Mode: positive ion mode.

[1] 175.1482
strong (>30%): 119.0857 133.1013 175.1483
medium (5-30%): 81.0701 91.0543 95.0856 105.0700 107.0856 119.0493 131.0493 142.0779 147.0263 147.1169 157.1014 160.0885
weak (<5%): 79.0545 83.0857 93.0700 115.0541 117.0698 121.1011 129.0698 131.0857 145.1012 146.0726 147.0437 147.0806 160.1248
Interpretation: Composition C13H19+; not identified further. (p = 1.00). RT = 552 s.
Peak assignments: 81.0701: C6H9+ (loss of C7H10) | 91.0543: C7H7+ (loss of C6H12) | 93.0700: C7H9+ (loss of C6H10) | 95.0856: C7H11+ (loss of C6H8) | 105.0700: C8H9+ (loss of C5H10) | 107.0856: C8H11+ (loss of C5H8) | 117.0698: C9H9+ (loss of C4H10) | 119.0857: C9H11+ (loss of C4H8) | 131.0857: C10H11+ (loss of C3H8) | 133.1013: C10H13+ (loss of C3H6) | 145.1012: C11H13+ (loss of C2H6) | 147.1169: C11H15+ (loss of C2H4) | 175.1483: precursor
Structure candidates for C13H20O [M+H-H2O]+, most likely first: 2,5,5-trimethyl-1,3,6,7-tetrahydronaphthalen-2-ol, CC1(O)CC=C2C(=CCCC2(C)C)C1 12% | CC1=CC2=CC(O)CC(C)(C)C2CC1 (in silico) 3% | none of these 85%

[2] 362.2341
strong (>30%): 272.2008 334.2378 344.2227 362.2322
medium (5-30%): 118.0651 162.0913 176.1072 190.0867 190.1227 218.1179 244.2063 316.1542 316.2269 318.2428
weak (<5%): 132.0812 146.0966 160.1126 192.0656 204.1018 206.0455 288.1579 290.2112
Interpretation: Composition C21H32NO4+; not identified further. (p = 1.00). RT = 560 s.
Peak assignments: 118.0651: C8H8N+ | 162.0913: C10H12NO+ | 176.1072: C11H14NO+ | 190.0867: C11H12NO2+ | 190.1227: C12H16NO+ | 218.1179: C13H16NO2+ | 244.2063: C17H26N+ | 272.2008: C18H26NO+ (loss of C3H6O3) | 290.2112: C18H28NO2+ (loss of C3H4O2) | 316.2269: C20H30NO2+ (loss of CH2O2) | 318.2428: C20H32NO2+ (loss of CO2) | 334.2378: C20H32NO3+ (loss of CO) | 344.2227: C21H30NO3+ (loss of H2O) | 362.2322: precursor

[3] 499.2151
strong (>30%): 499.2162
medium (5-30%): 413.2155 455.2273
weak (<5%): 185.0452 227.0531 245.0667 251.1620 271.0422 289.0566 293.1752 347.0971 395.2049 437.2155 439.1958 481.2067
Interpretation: Ion C22H36NaO11+, likely [M+Na]+ of C22H36O11; structure open. (p = 0.97). RT = 551 s.
Peak assignments: 227.0531: C8H12NaO6+ | 251.1620: C13H24NaO3+ | 271.0422: C9H12NaO8+ | 347.0971: C14H19O10+ | 395.2049: C19H32NaO7+ | 413.2155: C19H34NaO8+ (loss of C3H2O3) | 437.2155: C21H34NaO8+ (loss of CH2O3) | 455.2273: C21H36NaO9+ (loss of CO2) | 499.2162: precursor

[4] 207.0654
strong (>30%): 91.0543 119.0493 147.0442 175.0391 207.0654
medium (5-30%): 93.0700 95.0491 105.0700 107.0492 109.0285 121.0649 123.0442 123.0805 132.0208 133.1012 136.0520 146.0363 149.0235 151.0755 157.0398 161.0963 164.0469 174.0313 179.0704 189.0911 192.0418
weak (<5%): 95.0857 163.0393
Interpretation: Composition C11H11O4+; not identified further. (p = 1.00). RT = 557 s.
Peak assignments: 91.0543: C7H7+ | 93.0700: C7H9+ | 95.0491: C6H7O+ | 105.0700: C8H9+ | 107.0492: C7H7O+ | 109.0285: C6H5O2+ (loss of C5H6O2) | 119.0493: C8H7O+ (loss of C3H4O3) | 121.0649: C8H9O+ (loss of C3H2O3) | 123.0442: C7H7O2+ (loss of C4H4O2) | 123.0805: C8H11O+ (loss of C3O3) | 147.0442: C9H7O2+ (loss of C2H4O2) | 149.0235: C8H5O3+ (loss of C3H6O) | 151.0755: C9H11O2+ (loss of C2O2) | 163.0393: C9H7O3+ (loss of C2H4O) | 164.0469: C9H8O3+• | 175.0391: C10H7O3+ (loss of CH4O) | 179.0704: C10H11O3+ (loss of CO) | 192.0418: C10H8O4+• | 207.0654: precursor

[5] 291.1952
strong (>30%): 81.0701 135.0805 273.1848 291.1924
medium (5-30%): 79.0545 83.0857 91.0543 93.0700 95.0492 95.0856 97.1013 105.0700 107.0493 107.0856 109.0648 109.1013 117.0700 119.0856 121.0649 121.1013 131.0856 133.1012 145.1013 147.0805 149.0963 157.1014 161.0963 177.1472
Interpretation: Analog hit: FA 18:2;O3 | [M+H-2H2O]+ | delta -2.0157 | -H2. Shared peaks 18, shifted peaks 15. That gives C18H27O3+. The link is tentative. RT = 572 s.
Peak assignments: 79.0545: C6H7+ | 81.0701: C6H9+ | 83.0857: C6H11+ | 91.0543: C7H7+ | 93.0700: C7H9+ | 95.0492: C6H7O+ | 95.0856: C7H11+ | 97.1013: C7H13+ | 105.0700: C8H9+ | 107.0493: C7H7O+ | 107.0856: C8H11+ | 109.0648: C7H9O+ | 109.1013: C8H13+ | 117.0700: C9H9+ | 119.0856: C9H11+ | 121.0649: C8H9O+ | 131.0856: C10H11+ | 133.1012: C10H13+ | 135.0805: C9H11O+ | 145.1013: C11H13+ | 147.0805: C10H11O+ | 149.0963: C10H13O+ | 157.1014: C12H13+ | 161.0963: C11H13O+ | 273.1848: C18H25O2+ (loss of H2O) | 291.1924: precursor

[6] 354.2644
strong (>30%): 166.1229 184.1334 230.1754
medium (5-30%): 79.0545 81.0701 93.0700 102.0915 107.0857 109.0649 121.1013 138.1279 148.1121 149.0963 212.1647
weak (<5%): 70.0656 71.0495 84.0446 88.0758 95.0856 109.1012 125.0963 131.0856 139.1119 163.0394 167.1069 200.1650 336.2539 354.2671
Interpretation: Composition C20H36NO4+; not identified further. (p = 0.99). RT = 549 s.
Peak assignments: 71.0495: C4H7O+ | 79.0545: C6H7+ | 81.0701: C6H9+ | 84.0446: C4H6NO+ | 93.0700: C7H9+ | 102.0915: C5H12NO+ | 107.0857: C8H11+ | 109.0649: C7H9O+ | 138.1279: C9H16N+ | 148.1121: C10H14N+ | 149.0963: C10H13O+ | 166.1229: C10H16NO+ | 167.1069: C10H15O2+ | 184.1334: C10H18NO2+ | 200.1650: C11H22NO2+ | 212.1647: C12H22NO2+ | 230.1754: C12H24NO3+ | 354.2671: precursor

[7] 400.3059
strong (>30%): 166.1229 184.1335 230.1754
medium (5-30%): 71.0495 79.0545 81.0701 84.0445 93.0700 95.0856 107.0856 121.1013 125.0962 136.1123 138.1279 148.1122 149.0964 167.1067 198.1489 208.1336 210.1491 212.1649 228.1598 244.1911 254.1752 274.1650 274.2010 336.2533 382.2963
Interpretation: Ion C22H42NO5+, likely [M+H]+ of C22H41NO5; structure open. (p = 0.75). RT = 558 s.
Peak assignments: 71.0495: C4H7O+ | 79.0545: C6H7+ | 81.0701: C6H9+ | 84.0445: C4H6NO+ | 93.0700: C7H9+ | 95.0856: C7H11+ | 107.0856: C8H11+ | 125.0962: C8H13O+ | 136.1123: C9H14N+ | 138.1279: C9H16N+ | 148.1122: C10H14N+ | 149.0964: C10H13O+ | 166.1229: C10H16NO+ | 167.1067: C10H15O2+ | 184.1335: C10H18NO2+ | 198.1489: C11H20NO2+ | 208.1336: C12H18NO2+ | 210.1491: C12H20NO2+ | 212.1649: C12H22NO2+ | 228.1598: C12H22NO3+ | 230.1754: C12H24NO3+ | 244.1911: C13H26NO3+ | 254.1752: C14H24NO3+ | 274.1650: C13H24NO5+ | 274.2010: C14H28NO4+ | 336.2533: C20H34NO3+ (loss of C2H8O2) | 382.2963: C22H40NO4+ (loss of H2O)

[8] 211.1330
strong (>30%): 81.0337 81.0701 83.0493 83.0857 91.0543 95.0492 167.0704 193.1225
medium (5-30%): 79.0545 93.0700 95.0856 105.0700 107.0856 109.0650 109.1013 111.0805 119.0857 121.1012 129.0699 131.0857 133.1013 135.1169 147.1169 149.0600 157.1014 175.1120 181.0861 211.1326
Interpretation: Composition C12H19O3+; not identified further. (p = 1.00). RT = 556 s.
Peak assignments: 79.0545: C6H7+ | 81.0337: C5H5O+ | 81.0701: C6H9+ | 83.0493: C5H7O+ | 83.0857: C6H11+ | 91.0543: C7H7+ | 93.0700: C7H9+ | 95.0492: C6H7O+ | 95.0856: C7H11+ | 105.0700: C8H9+ | 107.0856: C8H11+ | 109.0650: C7H9O+ | 109.1013: C8H13+ | 111.0805: C7H11O+ | 119.0857: C9H11+ (loss of C3H8O3) | 129.0699: C10H9+ (loss of C2H10O3) | 131.0857: C10H11+ (loss of C2H8O3) | 133.1013: C10H13+ (loss of C2H6O3) | 135.1169: C10H15+ (loss of C2H4O3) | 147.1169: C11H15+ (loss of CH2O2 + H2O) | 149.0600: C9H9O2+ (loss of C3H10O) | 157.1014: C12H13+ (loss of 3 H2O) | 167.0704: C9H11O3+ (loss of C3H8) | 175.1120: C12H15O+ (loss of 2 H2O) | 181.0861: C10H13O3+ (loss of C2H6) | 193.1225: C12H17O2+ (loss of H2O) | 211.1326: precursor

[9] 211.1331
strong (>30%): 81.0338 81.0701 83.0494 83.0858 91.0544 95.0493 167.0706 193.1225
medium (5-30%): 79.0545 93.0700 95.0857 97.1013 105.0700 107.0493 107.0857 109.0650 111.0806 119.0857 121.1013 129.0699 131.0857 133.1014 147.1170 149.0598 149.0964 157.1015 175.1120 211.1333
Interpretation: Composition C12H19O3+; not identified further. (p = 1.00). RT = 565 s.
Peak assignments: 79.0545: C6H7+ | 81.0338: C5H5O+ | 81.0701: C6H9+ | 83.0494: C5H7O+ | 83.0858: C6H11+ | 91.0544: C7H7+ | 93.0700: C7H9+ | 95.0493: C6H7O+ | 95.0857: C7H11+ | 97.1013: C7H13+ | 105.0700: C8H9+ | 107.0493: C7H7O+ | 107.0857: C8H11+ | 109.0650: C7H9O+ | 111.0806: C7H11O+ | 119.0857: C9H11+ (loss of C3H8O3) | 129.0699: C10H9+ (loss of C2H10O3) | 131.0857: C10H11+ (loss of C2H8O3) | 133.1014: C10H13+ (loss of C2H6O3) | 147.1170: C11H15+ (loss of CH2O2 + H2O) | 149.0598: C9H9O2+ (loss of C3H10O) | 149.0964: C10H13O+ (loss of C2H6O2) | 157.1015: C12H13+ (loss of 3 H2O) | 167.0706: C9H11O3+ (loss of C3H8) | 175.1120: C12H15O+ (loss of 2 H2O) | 193.1225: C12H17O2+ (loss of H2O) | 211.1333: precursor

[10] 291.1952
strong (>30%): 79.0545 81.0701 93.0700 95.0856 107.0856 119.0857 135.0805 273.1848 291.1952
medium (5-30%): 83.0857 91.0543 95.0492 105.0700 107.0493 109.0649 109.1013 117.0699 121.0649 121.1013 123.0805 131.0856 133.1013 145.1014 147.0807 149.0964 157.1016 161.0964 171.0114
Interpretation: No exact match. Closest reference: FA 18:2;O3 ([M+H-2H2O]+ 293.2111), shifted by -2.0157 (-H2). (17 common, 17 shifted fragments) Ion formula C18H27O3+. The link is tentative. RT = 561 s.
Peak assignments: 79.0545: C6H7+ | 81.0701: C6H9+ | 83.0857: C6H11+ | 91.0543: C7H7+ | 93.0700: C7H9+ | 95.0492: C6H7O+ | 95.0856: C7H11+ | 105.0700: C8H9+ | 107.0493: C7H7O+ | 107.0856: C8H11+ | 109.0649: C7H9O+ | 109.1013: C8H13+ | 117.0699: C9H9+ | 119.0857: C9H11+ | 121.0649: C8H9O+ | 123.0805: C8H11O+ | 131.0856: C10H11+ | 133.1013: C10H13+ | 135.0805: C9H11O+ | 145.1014: C11H13+ | 147.0807: C10H11O+ | 149.0964: C10H13O+ | 157.1016: C12H13+ | 161.0964: C11H13O+ | 273.1848: C18H25O2+ (loss of H2O) | 291.1952: precursor

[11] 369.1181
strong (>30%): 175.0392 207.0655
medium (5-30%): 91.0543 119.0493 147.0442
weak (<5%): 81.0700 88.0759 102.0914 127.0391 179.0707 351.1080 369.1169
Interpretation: Composition C17H21O9+; not identified further. (p = 1.00). RT = 562 s.
Peak assignments: 91.0543: C7H7+ | 119.0493: C8H7O+ | 127.0391: C6H7O3+ | 147.0442: C9H7O2+ | 175.0392: C10H7O3+ | 207.0655: C11H11O4+ | 369.1169: precursor

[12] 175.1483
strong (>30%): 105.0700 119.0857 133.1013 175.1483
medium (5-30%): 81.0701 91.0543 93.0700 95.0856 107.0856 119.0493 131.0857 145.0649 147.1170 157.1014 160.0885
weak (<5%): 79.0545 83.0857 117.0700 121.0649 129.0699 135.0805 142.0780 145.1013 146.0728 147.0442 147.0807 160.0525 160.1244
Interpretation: Composition C13H19+; not identified further. (p = 1.00). RT = 567 s.
Peak assignments: 79.0545: C6H7+ (loss of C7H12) | 81.0701: C6H9+ (loss of C7H10) | 91.0543: C7H7+ (loss of C6H12) | 93.0700: C7H9+ (loss of C6H10) | 95.0856: C7H11+ (loss of C6H8) | 105.0700: C8H9+ (loss of C5H10) | 107.0856: C8H11+ (loss of C5H8) | 117.0700: C9H9+ (loss of C4H10) | 119.0857: C9H11+ (loss of C4H8) | 131.0857: C10H11+ (loss of C3H8) | 133.1013: C10H13+ (loss of C3H6) | 147.1170: C11H15+ (loss of C2H4) | 175.1483: precursor
Structure candidates for C13H20O [M+H-H2O]+, most likely first: 2,5,5-trimethyl-1,3,6,7-tetrahydronaphthalen-2-ol, CC1(O)CC=C2C(=CCCC2(C)C)C1 12% | CC1=CC2=CC(O)CC(C)(C)C2CC1 (in silico) 3% | none of these 85%

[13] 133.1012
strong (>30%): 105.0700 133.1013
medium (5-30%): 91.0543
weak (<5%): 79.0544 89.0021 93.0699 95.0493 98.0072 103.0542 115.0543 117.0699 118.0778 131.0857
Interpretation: Composition C10H13+; not identified further. (p = 1.00). RT = 575 s.
Peak assignments: 79.0544: C6H7+ (loss of C4H6) | 91.0543: C7H7+ (loss of C3H6) | 93.0699: C7H9+ (loss of C3H4) | 103.0542: C8H7+ (loss of C2H6) | 105.0700: C8H9+ (loss of C2H4) | 117.0699: C9H9+ (loss of CH4) | 133.1013: precursor

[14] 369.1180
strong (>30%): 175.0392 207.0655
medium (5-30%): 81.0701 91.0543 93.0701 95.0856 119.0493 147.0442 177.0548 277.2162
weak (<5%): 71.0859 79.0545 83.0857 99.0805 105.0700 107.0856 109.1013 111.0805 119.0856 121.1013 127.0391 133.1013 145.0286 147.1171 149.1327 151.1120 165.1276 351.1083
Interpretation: Level 3: related to the [M+H]+ ion of Sinapoyl malate, COc1cc(C=CC(=O)OC(CC(=O)O)C(=O)O)cc(OC)c1O, with +C2H4 (+28.0313 Da). 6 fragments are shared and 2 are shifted. Ion C17H21O9+, neutral C17H20O9. The formula is firmer than the structure. RT = 571 s.
Peak assignments: 91.0543: C7H7+ | 93.0701: C7H9+ | 119.0493: C8H7O+ | 119.0856: C9H11+ | 147.0442: C9H7O2+ | 175.0392: C10H7O3+ | 177.0548: C10H9O3+ | 207.0655: C11H11O4+

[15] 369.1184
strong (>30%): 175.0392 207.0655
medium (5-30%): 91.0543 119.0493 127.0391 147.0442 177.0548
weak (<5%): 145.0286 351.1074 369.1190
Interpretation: Composition C17H21O9+; not identified further. Class: Cinnamic acids and derivatives. (p = 1.00). RT = 553 s.
Peak assignments: 91.0543: C7H7+ | 119.0493: C8H7O+ | 127.0391: C6H7O3+ | 145.0286: C9H5O2+ | 147.0442: C9H7O2+ | 175.0392: C10H7O3+ | 177.0548: C10H9O3+ | 207.0655: C11H11O4+ | 369.1190: precursor

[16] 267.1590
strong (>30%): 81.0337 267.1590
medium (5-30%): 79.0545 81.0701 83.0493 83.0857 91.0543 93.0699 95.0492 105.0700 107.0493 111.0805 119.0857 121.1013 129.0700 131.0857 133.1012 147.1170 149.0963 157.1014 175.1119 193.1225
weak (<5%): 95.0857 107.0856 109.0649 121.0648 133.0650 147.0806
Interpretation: Composition C15H23O4+; not identified further. (p = 0.99). RT = 554 s.
Peak assignments: 79.0545: C6H7+ | 81.0337: C5H5O+ | 81.0701: C6H9+ | 83.0493: C5H7O+ | 83.0857: C6H11+ | 91.0543: C7H7+ | 93.0699: C7H9+ | 95.0492: C6H7O+ | 95.0857: C7H11+ | 105.0700: C8H9+ | 107.0493: C7H7O+ | 107.0856: C8H11+ | 109.0649: C7H9O+ | 111.0805: C7H11O+ | 119.0857: C9H11+ | 129.0700: C10H9+ | 131.0857: C10H11+ | 133.1012: C10H13+ | 147.1170: C11H15+ | 149.0963: C10H13O+ | 157.1014: C12H13+ | 175.1119: C12H15O+ (loss of C3H8O3) | 193.1225: C12H17O2+ (loss of C3H6O2) | 267.1590: precursor

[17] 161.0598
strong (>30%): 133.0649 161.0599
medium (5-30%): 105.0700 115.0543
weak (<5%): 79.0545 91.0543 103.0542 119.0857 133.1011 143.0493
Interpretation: Ion C10H9O2+, likely [M+H]+ of C10H8O2; structure open. (p = 0.92). RT = 567 s.
Peak assignments: 91.0543: C7H7+ (loss of C3H2O2) | 105.0700: C8H9+ (loss of C2O2) | 115.0543: C9H7+ (loss of CH2O2) | 133.0649: C9H9O+ (loss of CO) | 161.0599: precursor

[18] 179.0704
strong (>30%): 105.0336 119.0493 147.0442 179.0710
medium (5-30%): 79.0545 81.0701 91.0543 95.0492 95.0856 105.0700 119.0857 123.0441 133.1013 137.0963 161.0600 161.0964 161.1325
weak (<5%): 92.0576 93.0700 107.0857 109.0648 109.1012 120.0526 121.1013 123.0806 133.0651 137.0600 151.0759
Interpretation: Ion C10H11O3+, likely [M+H]+ of C10H10O3; structure open. (p = 0.85). RT = 570 s.
Peak assignments: 79.0545: C6H7+ | 81.0701: C6H9+ (loss of C4H2O3) | 91.0543: C7H7+ (loss of C3H4O3) | 93.0700: C7H9+ (loss of C3H2O3) | 95.0492: C6H7O+ (loss of C4H4O2) | 95.0856: C7H11+ (loss of C3O3) | 105.0336: C7H5O+ (loss of C3H6O2) | 105.0700: C8H9+ (loss of C2H2O3) | 107.0857: C8H11+ (loss of C2O3) | 119.0493: C8H7O+ (loss of C2H4O2) | 123.0441: C7H7O2+ (loss of C3H4O) | 133.0651: C9H9O+ (loss of CH2O2) | 137.0600: C8H9O2+ (loss of C2H2O) | 147.0442: C9H7O2+ (loss of CH4O) | 161.0600: C10H9O2+ (loss of H2O) | 179.0710: precursor
Structure candidates for C10H10O3 [M+H]+, most likely first: Methyl 4-hydroxycinnamate, COC(=O)C=Cc1ccc(O)cc1 9% | methyl 2-hydroxy-3-phenylprop-2-enoate, COC(=O)C(O)=Cc1ccccc1 4% | none of these 87%

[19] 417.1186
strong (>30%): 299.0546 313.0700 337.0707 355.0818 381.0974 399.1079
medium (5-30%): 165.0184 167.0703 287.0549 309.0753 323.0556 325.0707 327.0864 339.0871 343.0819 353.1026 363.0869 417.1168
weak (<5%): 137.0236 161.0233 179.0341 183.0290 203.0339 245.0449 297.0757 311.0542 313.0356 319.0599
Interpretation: Composition C21H21O9+; not identified further. Class: Flavonoids. (p = 1.00). RT = 572 s.
Peak assignments: 161.0233: C9H5O3+ | 165.0184: C8H5O4+ | 167.0703: C9H11O3+ | 179.0341: C9H7O4+ | 287.0549: C15H11O6+ | 299.0546: C16H11O6+ | 309.0753: C18H13O5+ | 313.0700: C17H13O6+ | 323.0556: C18H11O6+ (loss of C3H10O3) | 325.0707: C18H13O6+ (loss of C3H8O3) | 327.0864: C18H15O6+ (loss of C3H6O3) | 337.0707: C19H13O6+ (loss of C2H8O3) | 339.0871: C19H15O6+ (loss of C2H6O3) | 343.0819: C18H15O7+ (loss of C3H6O2) | 353.1026: C20H17O6+ (loss of CH2O2 + H2O) | 355.0818: C19H15O7+ (loss of C2H6O2) | 363.0869: C21H15O6+ (loss of 3 H2O) | 381.0974: C21H17O7+ (loss of 2 H2O) | 399.1079: C21H19O8+ (loss of H2O) | 417.1168: precursor

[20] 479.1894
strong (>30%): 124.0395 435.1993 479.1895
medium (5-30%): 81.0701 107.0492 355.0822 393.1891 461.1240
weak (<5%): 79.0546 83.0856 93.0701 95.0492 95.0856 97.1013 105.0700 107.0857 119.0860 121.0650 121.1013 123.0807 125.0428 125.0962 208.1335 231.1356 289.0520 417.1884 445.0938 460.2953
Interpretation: Ion C22H32NaO10+, likely [M+Na]+ of C22H32O10; structure open. (p = 0.97). RT = 572 s.
Peak assignments: 79.0546: C6H7+ | 81.0701: C6H9+ | 83.0856: C6H11+ | 93.0701: C7H9+ | 95.0856: C7H11+ | 97.1013: C7H13+ | 105.0700: C8H9+ | 107.0492: C7H7O+ | 107.0857: C8H11+ | 119.0860: C9H11+ | 123.0807: C8H11O+ | 125.0962: C8H13O+ | 231.1356: C13H20NaO2+ | 289.0520: C9H14NaO9+ | 393.1891: C19H30NaO7+ (loss of C3H2O3) | 417.1884: C21H30NaO7+ (loss of CH2O3) | 435.1993: C21H32NaO8+ (loss of CO2) | 479.1895: precursor

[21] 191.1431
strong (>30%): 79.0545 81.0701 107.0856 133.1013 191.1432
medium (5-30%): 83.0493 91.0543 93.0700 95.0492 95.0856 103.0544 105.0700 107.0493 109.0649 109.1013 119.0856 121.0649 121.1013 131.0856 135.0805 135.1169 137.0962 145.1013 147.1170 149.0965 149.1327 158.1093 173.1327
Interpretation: Composition C13H19O+; not identified further. (p = 1.00). RT = 574 s.
Peak assignments: 79.0545: C6H7+ | 81.0701: C6H9+ | 83.0493: C5H7O+ | 91.0543: C7H7+ | 93.0700: C7H9+ (loss of C6H10O) | 95.0492: C6H7O+ (loss of C7H12) | 95.0856: C7H11+ (loss of C6H8O) | 103.0544: C8H7+ (loss of C5H12O) | 105.0700: C8H9+ (loss of C5H10O) | 107.0493: C7H7O+ (loss of C6H12) | 107.0856: C8H11+ (loss of C5H8O) | 109.0649: C7H9O+ (loss of C6H10) | 109.1013: C8H13+ (loss of C5H6O) | 119.0856: C9H11+ (loss of C4H8O) | 121.0649: C8H9O+ (loss of C5H10) | 131.0856: C10H11+ (loss of C3H8O) | 133.1013: C10H13+ (loss of C3H6O) | 135.0805: C9H11O+ (loss of C4H8) | 135.1169: C10H15+ (loss of C3H4O) | 137.0962: C9H13O+ (loss of C4H6) | 145.1013: C11H13+ (loss of C2H6O) | 147.1170: C11H15+ (loss of C2H4O) | 149.0965: C10H13O+ (loss of C3H6) | 149.1327: C11H17+ (loss of C2H2O) | 173.1327: C13H17+ (loss of H2O) | 191.1432: precursor

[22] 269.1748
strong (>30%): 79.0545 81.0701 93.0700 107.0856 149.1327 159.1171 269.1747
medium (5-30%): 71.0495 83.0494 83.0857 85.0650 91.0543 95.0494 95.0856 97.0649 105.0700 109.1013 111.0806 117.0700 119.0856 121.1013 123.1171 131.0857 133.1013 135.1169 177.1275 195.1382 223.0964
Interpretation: Composition C15H25O4+; not identified further. (p = 1.00). RT = 563 s.
Peak assignments: 71.0495: C4H7O+ | 79.0545: C6H7+ | 81.0701: C6H9+ | 83.0494: C5H7O+ | 83.0857: C6H11+ | 85.0650: C5H9O+ | 91.0543: C7H7+ | 93.0700: C7H9+ | 95.0494: C6H7O+ | 95.0856: C7H11+ | 97.0649: C6H9O+ | 105.0700: C8H9+ | 107.0856: C8H11+ | 109.1013: C8H13+ | 111.0806: C7H11O+ | 117.0700: C9H9+ | 119.0856: C9H11+ | 123.1171: C9H15+ | 131.0857: C10H11+ | 133.1013: C10H13+ | 135.1169: C10H15+ | 149.1327: C11H17+ | 159.1171: C12H15+ | 177.1275: C12H17O+ (loss of C3H8O3) | 195.1382: C12H19O2+ (loss of C3H6O2) | 269.1747: precursor

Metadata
Species named by the depositors: Solanum lycopersicum
Instrument: Q Exactive
Preparation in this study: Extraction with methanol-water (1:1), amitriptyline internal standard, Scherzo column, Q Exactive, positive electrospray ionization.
This injection: method: Scherzo column, positive ESI, Q Exactive; extract: methanol-water (1:1)
Project: Tomato Endophyte Positive Mode
